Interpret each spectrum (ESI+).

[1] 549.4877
* (57.0706,100) C4H9+
* (95.0859,92) C7H11+
* (81.0704,90) C6H9+
* (69.0705,75) C5H9+
* (71.0861,75) C5H11+
* (83.0861,65) C6H11+
* (67.0549,59) C5H7+
* (85.1017,43) C6H13+
* (109.1015,39) C8H13+
* (97.1016,39) C7H13+
* (549.4875,36) precursor
* (55.0549,35) C4H7+
* (121.1014,32) C9H13+
* (135.1169,24) C10H15+
Result: Ion C35H65O4+, likely [M+H-H2O]+ of C35H66O5; structure open. Confidence 0.97. RT 877 s.

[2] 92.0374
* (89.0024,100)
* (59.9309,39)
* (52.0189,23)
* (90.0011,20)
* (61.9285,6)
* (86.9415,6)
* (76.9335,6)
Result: Unassigned. RT 870 s.

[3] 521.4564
* (57.0706,100) C4H9+
* (95.0860,91) C7H11+
* (69.0705,76) C5H9+
* (81.0704,76) C6H9+
* (71.0862,70) C5H11+
* (67.0548,64) C5H7+
* (83.0861,63) C6H11+
* (109.1015,62) C8H13+
* (85.1017,49) C6H13+
* (55.0549,44) C4H7+
* (521.4560,39) precursor
* (121.1014,38) C9H13+
* (97.1016,36) C7H13+
* (93.0703,25) C7H9+
Result: Ion C33H61O4+, likely [M+H-H2O]+ of C33H62O5; structure open. Likely class: Glycerolipids. Confidence 0.93. RT 876 s.

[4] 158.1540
* (158.1540,100) precursor
* (102.0917,51) C5H12NO+ (C4H8 lost)
* (57.0706,23) C4H9+
* (90.9772,6)
* (71.0863,6) C5H11+ (C4H9NO lost)
* (58.0659,4) C3H8N+
* (85.1015,3) C6H13+ (C3H7NO lost)
* (72.0813,3) C4H10N+ (C5H10O lost)
* (113.0598,3)
* (141.1471,2)
* (84.9600,2)
Result: Ion C9H20NO+, likely [M+H]+ of C9H19NO; structure open. Confidence 0.93. RT 869 s.

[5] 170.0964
* (170.0964,100) precursor
* (93.0577,13) C6H7N+•
* (92.0499,12) C6H6N+ (C6H6 lost)
* (153.0694,1) C12H9+ (NH3 lost)
Result: Ion formula C12H12N+; adduct and structure open. Confidence 1.00. RT 866 s.

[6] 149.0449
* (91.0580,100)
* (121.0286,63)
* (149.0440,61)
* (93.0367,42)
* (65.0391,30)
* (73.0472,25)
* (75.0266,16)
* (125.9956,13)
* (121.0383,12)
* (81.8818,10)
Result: Not annotated. RT 872 s.

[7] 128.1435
* (58.0658,100) C3H8N+ (C5H10 lost)
* (128.1434,33) precursor
* (83.0861,29) C6H11+ (C2H7N lost)
* (55.0549,20) C4H7+ (C4H11N lost)
* (72.0814,14) C4H10N+ (C4H8 lost)
* (86.0969,4) C5H12N+ (C3H6 lost)
Result: Ion C8H18N+, likely [M+H]+ of C8H17N; structure open. Confidence 0.91. RT 868 s.
Ranked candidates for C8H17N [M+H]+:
  N-ethylhex-2-en-1-amine, CCCC=CCNCC 0.10
  N,N,4-trimethylpent-3-en-1-amine, CC(C)=CCCN(C)C 0.08
  something else 0.82

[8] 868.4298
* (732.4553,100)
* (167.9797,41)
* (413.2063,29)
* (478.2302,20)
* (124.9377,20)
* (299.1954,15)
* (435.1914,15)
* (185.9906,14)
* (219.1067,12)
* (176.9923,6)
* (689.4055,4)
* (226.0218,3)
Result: Unassigned. RT 868 s.

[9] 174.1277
* (174.1277,100) precursor
* (132.0810,22) C9H10N+ (C3H6 lost)
* (58.0658,20) C3H8N+
* (118.0649,9) C8H8N+ (C4H8 lost)
* (102.0917,9)
* (145.0885,7) C10H11N+•
* (73.0287,6)
* (159.1036,6)
* (111.0556,4)
* (144.0811,4) C10H10N+ (C2H6 lost)
* (133.0629,3)
* (57.0704,3) C4H9+
* (158.0963,2) C11H12N+ (CH4 lost)
* (145.9898,2)
Result: Ion formula C12H16N+; adduct and structure open. Confidence 1.00. RT 862 s.
Ranked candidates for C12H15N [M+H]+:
  2,2,4-Trimethyl-1,2-dihydroquinoline, CC1=CC(C)(C)Nc2ccccc21 0.34
  something else 0.66

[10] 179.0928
* (137.0822,100) C6H9N4+ (C2H2O lost)
* (95.0608,27) C5H7N2+ (C3H4N2O lost)
* (179.0925,16) precursor
* (56.0138,11) C2H2NO+
* (68.0500,8) C4H6N+
* (97.0398,7) C4H5N2O+ (C4H6N2 lost)
* (110.0714,5) C5H8N3+ (C3H3NO lost)
* (120.0553,4)
* (96.0561,3)
* (97.0761,3)
Result: Ion formula C8H11N4O+; adduct and structure open. Confidence 1.00. RT 863 s.

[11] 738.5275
* (549.4872,100)
* (81.0704,34) C6H9+
* (95.0860,33) C7H11+
* (57.0706,31) C4H9+
* (71.0861,28) C5H11+
* (83.0860,26) C6H11+
* (69.0705,25) C5H9+
* (109.1016,19) C8H13+
* (67.0549,19) C5H7+
* (97.1015,18) C7H13+
* (121.1012,16) C9H13+
* (85.1016,16) C6H13+
* (55.0548,13) C4H7+
* (123.1170,11) C9H15+
Result: PG 32:1, C38H73O10P, [M+NH4]+; phosphatidylglycerol (or its isomer BMP) by its class-specific fragments. RT 873 s.

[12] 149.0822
* (67.0297,100) C3H3N2+ (C4H6N2 lost)
* (149.0835,40) precursor
* (122.0715,20) C6H8N3+ (HCN lost)
* (108.0686,14) C6H8N2+•
* (108.9043,13)
* (81.0453,10) C4H5N2+ (C3H4N2 lost)
* (107.0605,9) C6H7N2+ (CH2N2 lost)
* (85.0766,8)
* (108.0556,6) C5H6N3+ (C2H3N lost)
* (121.0284,6)
* (91.0582,5)
* (100.1000,5)
* (104.0172,4)
* (132.0435,4)
Result: Ion formula C7H9N4+; adduct and structure open. Confidence 1.00. RT 863 s.

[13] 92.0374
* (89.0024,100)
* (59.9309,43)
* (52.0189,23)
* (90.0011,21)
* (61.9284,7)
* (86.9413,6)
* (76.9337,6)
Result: Unknown. RT 877 s.

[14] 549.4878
* (57.0706,100) C4H9+
* (95.0859,99) C7H11+
* (81.0704,98) C6H9+
* (69.0705,81) C5H9+
* (71.0861,77) C5H11+
* (83.0860,70) C6H11+
* (67.0549,66) C5H7+
* (85.1017,45) C6H13+
* (109.1014,42) C8H13+
* (97.1016,42) C7H13+
* (55.0549,40) C4H7+
* (549.4871,38) precursor
* (121.1013,32) C9H13+
* (135.1168,27) C10H15+
Result: Ion C35H65O4+, likely [M+H-H2O]+ of C35H66O5; structure open. Likely class: Glycerolipids. Confidence 0.97. RT 872 s.

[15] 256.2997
* (256.2995,100) precursor
* (57.0706,22) C4H9+
* (71.0862,22) C5H11+
* (144.1743,20) C9H22N+
* (72.0814,3) C4H10N+
* (100.1124,3) C6H14N+
* (58.0659,2) C3H8N+
* (113.1360,2)
Result: Ion formula C17H38N+; adduct and structure open. Likely class: Organonitrogen compounds. Confidence 1.00. RT 863 s.

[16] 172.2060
* (172.2060,100) precursor
* (57.0706,24) C4H9+
* (71.0860,10) C5H11+
* (85.1015,7) C6H13+ (C5H13N lost)
* (58.0658,4) C3H8N+
* (72.0448,3)
* (89.0715,3)
* (100.0845,3)
* (99.0809,2)
* (59.9911,1)
* (83.0857,1) C6H11+ (C5H15N lost)
* (111.0241,1)
Result: Ion C11H26N+, likely [M+H]+ of C11H25N; structure open. Likely class: Organonitrogen compounds. Confidence 0.95. RT 865 s.
Ranked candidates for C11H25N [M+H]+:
  N,N-dimethylnonan-1-amine, CCCCCCCCCN(C)C 0.05
  undecan-1-amine, CCCCCCCCCCCN 0.05
  N-ethylnonan-2-amine, CCCCCCCC(C)NCC 0.04
  something else 0.86

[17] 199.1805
* (74.0970,100) C4H12N+
* (100.0761,30) C5H10NO+ (C6H13N lost)
* (199.1804,24) precursor
* (72.0450,7) C3H6NO+
* (83.0862,6) C6H11+
Result: Ion C11H23N2O+, likely [M+H]+ of C11H22N2O; structure open. Likely class: Organic carbonic acids and derivatives. Confidence 0.96. RT 874 s.
Ranked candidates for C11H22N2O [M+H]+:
  3-cyclohexyl-1,1-diethylurea, CCN(CC)C(=O)NC1CCCCC1 0.20
  something else 0.80

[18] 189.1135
* (148.0869,100) C8H10N3+ (C2H3N lost)
* (189.1136,54) precursor
* (107.0608,49) C6H7N2+ (C4H6N2 lost)
* (168.0561,36)
* (167.0560,14)
* (66.0346,9) C4H4N+
* (121.9729,5)
* (125.0711,4)
* (150.0454,4)
* (80.0501,4)
* (149.0450,3)
Result: Ion formula C10H13N4+; adduct and structure open. Confidence 1.00. RT 870 s.

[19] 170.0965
* (170.0965,100) precursor
* (92.0500,14) C6H6N+ (C6H6 lost)
* (93.0578,14) C6H7N+•
* (98.0717,2)
* (153.0699,1) C12H9+ (NH3 lost)
* (124.0870,1)
* (59.0612,1)
Result: Ion formula C12H12N+; adduct and structure open. Likely class: Benzene and substituted derivatives. Confidence 1.00. RT 861 s.

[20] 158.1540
* (158.1540,100) precursor
* (102.0917,52) C5H12NO+ (C4H8 lost)
* (125.0027,25)
* (57.0706,19) C4H9+
* (72.0814,11) C4H10N+ (C5H10O lost)
* (113.0598,9)
* (97.0079,8)
* (84.9600,5)
* (106.9921,5)
* (117.9597,4)
* (134.9727,4)
* (76.9333,3)
* (135.9701,3)
* (75.9359,3)
Result: Ion C9H20NO+, likely [M+H]+ of C9H19NO; structure open. Confidence 0.91. RT 874 s.

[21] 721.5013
* (549.4874,100) C35H65O4+
* (95.0859,57) C7H11+
* (57.0706,56) C4H9+
* (81.0705,52) C6H9+
* (71.0861,45) C5H11+
* (83.0861,43) C6H11+
* (69.0705,38) C5H9+
* (67.0548,33) C5H7+
* (85.1018,30) C6H13+
* (97.1016,26) C7H13+
* (109.1017,25) C8H13+
* (55.0549,19) C4H7+
* (121.1014,19) C9H13+
* (135.1168,16) C10H15+
Result: Ion C38H74O10P+, likely [M+H]+ of C38H73O10P; structure open. Likely class: Glycerophospholipids. Confidence 0.96. RT 877 s.

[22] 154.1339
* (98.0717,100) C4H8N3+ (C4H8 lost)
* (57.0454,74) C2H5N2+ (C6H11N lost)
* (58.0658,31) C3H8N+ (C5H8N2 lost)
* (98.0966,23) C6H12N+ (C2H4N2 lost)
* (57.0705,22) C4H9+ (C4H7N3 lost)
* (112.0871,13) C5H10N3+ (C3H6 lost)
* (112.0514,10)
* (81.0455,9) C4H5N2+ (C4H11N lost)
* (154.1336,9) precursor
* (136.0874,8)
* (72.0448,8)
* (84.0808,7) C5H10N+ (C3H6N2 lost)
* (111.0808,7)
* (71.0612,7) C3H7N2+ (C5H9N lost)
Result: Ion C8H16N3+, likely [M+H]+ of C8H15N3; structure open. Confidence 0.93. RT 861 s.

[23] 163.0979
* (54.0345,100) C3H4N+
* (81.0453,64) C4H5N2+ (C4H6N2 lost)
* (122.0715,47) C6H8N3+ (C2H3N lost)
* (163.0979,39) precursor
* (140.0821,16)
* (136.0870,14) C7H10N3+ (HCN lost)
* (73.0291,12)
* (82.0532,11)
* (74.0322,9)
* (123.0791,7)
* (98.0713,6) C4H8N3+ (C4H3N lost)
* (95.0604,5) C5H7N2+ (C3H4N2 lost)
* (117.0740,4)
* (122.0477,4)
Result: Ion formula C8H11N4+; adduct and structure open. Confidence 1.00. RT 862 s.

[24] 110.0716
* (110.0715,100) precursor
* (69.0453,16) C3H5N2+ (C2H3N lost)
* (68.0501,12) C4H6N+ (CH2N2 lost)
* (93.0704,7)
* (83.0609,4) C4H7N2+ (HCN lost)
* (95.0734,3)
* (93.0451,3) C5H5N2+ (NH3 lost)
* (82.0656,2)
* (91.0546,2)
* (108.0810,2)
* (95.0499,1)
* (56.0501,1)
* (67.0549,1)
* (94.0655,1)
Result: Ion formula C5H8N3+; adduct and structure open. Confidence 1.00. RT 864 s.

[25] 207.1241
* (165.1135,100) C8H13N4+ (C2H2O lost)
* (124.0871,93) C6H10N3+ (C4H5NO lost)
* (148.0871,49) C8H10N3+ (C2H5NO lost)
* (137.0827,33) C6H9N4+ (C4H6O lost)
* (207.1222,27) precursor
* (83.0609,26) C4H7N2+
* (166.0978,17) C8H12N3O+ (C2H3N lost)
* (179.0928,15) C8H11N4O+ (C2H4 lost)
* (95.0606,9) C5H7N2+
* (107.0612,7) C6H7N2+
* (165.0781,7) C7H9N4O+ (C3H6 lost)
* (84.0451,6) C4H6NO+
* (93.8783,6)
* (110.8945,5)
Result: Ion formula C10H15N4O+; adduct and structure open. Confidence 1.00. RT 860 s.

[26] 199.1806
* (74.0971,100) C4H12N+
* (100.0762,32) C5H10NO+ (C6H13N lost)
* (199.1805,22) precursor
* (72.0450,7) C3H6NO+
* (83.0862,5) C6H11+
* (98.0714,4)
Result: Ion C11H23N2O+, likely [M+H]+ of C11H22N2O; structure open. Likely class: Organic carbonic acids and derivatives. Confidence 0.96. RT 860 s.
Ranked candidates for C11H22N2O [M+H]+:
  3-cyclohexyl-1,1-diethylurea, CCN(CC)C(=O)NC1CCCCC1 0.20
  something else 0.80

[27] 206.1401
* (148.0869,100) C8H10N3+ (C2H6N2 lost)
* (107.0607,70) C6H7N2+ (C4H9N3 lost)
* (165.1136,66) C8H13N4+ (C2H3N lost)
* (124.0871,56) C6H10N3+ (C4H6N2 lost)
* (59.0611,41) C2H7N2+
* (83.0609,17) C4H7N2+
* (206.1395,14) precursor
* (189.1133,13) C10H13N4+ (NH3 lost)
* (116.0528,6)
* (66.0343,6) C4H4N+
Result: Ion formula C10H16N5+; adduct and structure open. Confidence 1.00. RT 870 s.

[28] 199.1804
* (74.0970,100) C4H12N+
* (100.0760,29) C5H10NO+ (C6H13N lost)
* (199.1807,24) precursor
* (72.0448,6) C3H6NO+
* (83.0856,6) C6H11+
* (58.0657,4)
Result: Ion C11H23N2O+, likely [M+H]+ of C11H22N2O; structure open. Confidence 0.96. RT 866 s.
Ranked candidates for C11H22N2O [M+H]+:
  3-cyclohexyl-1,1-diethylurea, CCN(CC)C(=O)NC1CCCCC1 0.20
  something else 0.80

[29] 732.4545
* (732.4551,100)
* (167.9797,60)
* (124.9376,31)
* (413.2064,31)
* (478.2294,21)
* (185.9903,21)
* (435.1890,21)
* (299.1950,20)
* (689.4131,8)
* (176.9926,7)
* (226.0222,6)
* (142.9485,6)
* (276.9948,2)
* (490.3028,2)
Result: No annotation. RT 865 s.

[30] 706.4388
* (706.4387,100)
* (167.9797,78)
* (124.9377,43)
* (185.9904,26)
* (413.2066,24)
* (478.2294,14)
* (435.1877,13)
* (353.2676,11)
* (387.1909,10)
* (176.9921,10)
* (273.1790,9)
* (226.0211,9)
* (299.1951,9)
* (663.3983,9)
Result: Not annotated. RT 867 s.

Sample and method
Organism or sample type: Escherichia coli
Instrument: Q Exactive HF
Preparation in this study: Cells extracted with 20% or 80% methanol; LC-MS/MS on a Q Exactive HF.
Extract: 80% methanol
Genotype: cutA deletion
Study: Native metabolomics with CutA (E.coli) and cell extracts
